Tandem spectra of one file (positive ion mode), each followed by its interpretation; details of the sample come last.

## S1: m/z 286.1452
86.0973	3	C5H12N+
89.0406	1
103.0506	1
112.0747	4	C6H10NO+ (loss of C11H10O2)
115.0537	7	C9H7+ (loss of C8H13NO3)
116.0601	1
119.0877	1
129.0363	1
131.0493	7
134.0964	2
135.0457	10
136.1108	1
139.1088	1
143.0487	2	C10H7O+ (loss of C7H13NO2)
147.0413	1
151.1038	1
159.0382	1
171.0449	3	C11H7O2+ (loss of C6H13NO)
172.0471	1
173.0395	1
173.0607	2	C11H9O2+ (loss of C6H11NO)
174.0676	1
200.0714	1
201.0560	39
202.0579	5
203.0724	1
209.1038	1
210.2021	1
214.1249	1
215.1093	1
217.9702	1
219.1345	1
253.1474	2
257.1505	2
267.1548	1
286.1443	100	precursor
Assignment: Level 3: C17H19NO3 | [M+H]+ | Piperine or isomer | O=C(C=CC=Cc1ccc2c(c1)OCO2)N1CCCCC1. Class: Alkaloids and derivatives. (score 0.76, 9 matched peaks). Retention 3.8 min.

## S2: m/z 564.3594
84.0809	11
89.0581	48
121.0612	5
122.0339	6
133.0861	100	C6H13O3+
160.0739	6
169.0950	6
175.0511	6
177.1140	52	C11H15NO+•
180.1030	7
182.0860	7
184.1079	7
191.0270	5
198.0810	5
199.1582	6
201.0618	6
212.1504	6
215.1407	6
221.1389	19	C10H21O5+
236.0982	7
241.1400	7
265.1467	6
265.1659	6	C12H25O6+
283.1515	5
309.1934	9
344.1391	8
353.2208	8
404.1058	13
413.6643	8
459.2814	9	C20H43O11+ (loss of C4H11NO2)
515.2488	6
547.3296	62	C24H51O13+ (loss of NH3)
548.3405	19
561.2918	9
562.1927	6
562.2996	6
Assignment: Composition C24H54NO13+; not identified further. Likely class: Organooxygen compounds. Retention 2.6 min.

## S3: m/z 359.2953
81.0706	21	C6H9+
83.0866	13
95.0860	36	C7H11+
107.0861	14	C8H11+
109.1009	14	C8H13+
121.1007	21	C9H13+
123.1225	8
135.0856	7
135.1171	32	C10H15+
137.1325	9	C10H17+
149.1314	23	C11H17+
150.1364	7
151.1510	9
161.1340	6
163.1484	22	C12H19+ (loss of C12H20O2)
169.1230	16	C10H17O2+ (loss of C14H22)
177.1329	9
177.1666	20
181.1244	11
187.1517	6
189.1671	8
191.1834	7
195.1390	33	C12H19O2+ (loss of C12H20)
205.1604	9
209.1523	7	C13H21O2+ (loss of C11H18)
217.1998	6
231.2104	6	C17H27+ (loss of C7H12O2)
235.1660	6
246.2340	8	C18H30+•
249.1849	15	C16H25O2+ (loss of C8H14)
263.2016	14	C17H27O2+ (loss of C7H12)
268.2178	6	C20H28+•
323.2624	11
324.2826	6	C24H36+•
341.2890	17
359.2949	100	precursor
Assignment: Composition C24H39O2+; not identified further. Likely class: Steroids and steroid derivatives. Retention 5.1 min.

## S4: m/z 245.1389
78.0332	4
79.0548	7	C6H7+ (loss of C6H14O5)
81.0680	4
84.0342	3
91.0535	4
93.0690	20	C7H9+ (loss of C5H12O5)
105.0698	4
109.0591	3
119.0822	6
121.0636	4
121.1005	100	C9H13+ (loss of C3H8O5)
122.1026	4
131.0897	6
132.0855	5
135.0791	3
135.1191	8
136.1136	6
145.0992	13
147.1157	3
148.1104	3
149.0972	20
150.1018	4
163.1095	26
164.1151	7
170.1212	3
181.1234	8	C11H17O2+ (loss of CH2O2 + H2O)
188.0853	3
191.1060	55	C12H15O2+ (loss of 3 H2O)
192.1169	7
204.0833	5
209.1209	29
213.1209	3
222.1093	5
227.1273	33	C12H19O4+ (loss of H2O)
227.1889	5
228.1313	7
Assignment: Composition C12H21O5+; not identified further. Another ion of the same compound would help confirm this. Retention 2.5 min.

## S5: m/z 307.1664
83.0847	9	C6H11+
91.0492	5	C2H7N2O2+
94.0644	4	C6H8N+
100.0779	3
115.0561	3
119.0598	3
122.0579	6
123.0443	7	C7H7O2+ (loss of C9H16N2O2)
124.0759	7	C7H10NO+ (loss of C9H13NO3)
125.0899	4
126.0509	3
126.0915	17	C7H12NO+ (loss of C9H11NO3)
129.0658	4
131.0658	3
134.0954	3
136.0751	63	C8H10NO+ (loss of C8H13NO3)
137.0810	8
138.0916	48	C8H12NO+ (loss of C8H11NO3)
139.0943	5
152.0699	14	C8H10NO2+ (loss of C8H13NO2)
163.0975	5	C7H15O4+ (loss of C9H8N2)
164.0713	100	C9H10NO2+ (loss of C7H13NO2)
165.0744	13
166.0857	17	C9H12NO2+ (loss of C7H11NO2)
170.0791	9
174.0672	6
182.0832	13
184.1002	3
189.0708	4	C15H9+ (loss of CH14N2O4)
191.0752	7
194.0543	3
198.0191	4
248.0986	3
289.1465	7
290.9322	3
291.1719	13
Assignment: Composition C16H23N2O4+; not identified further. Retention 2.6 min.
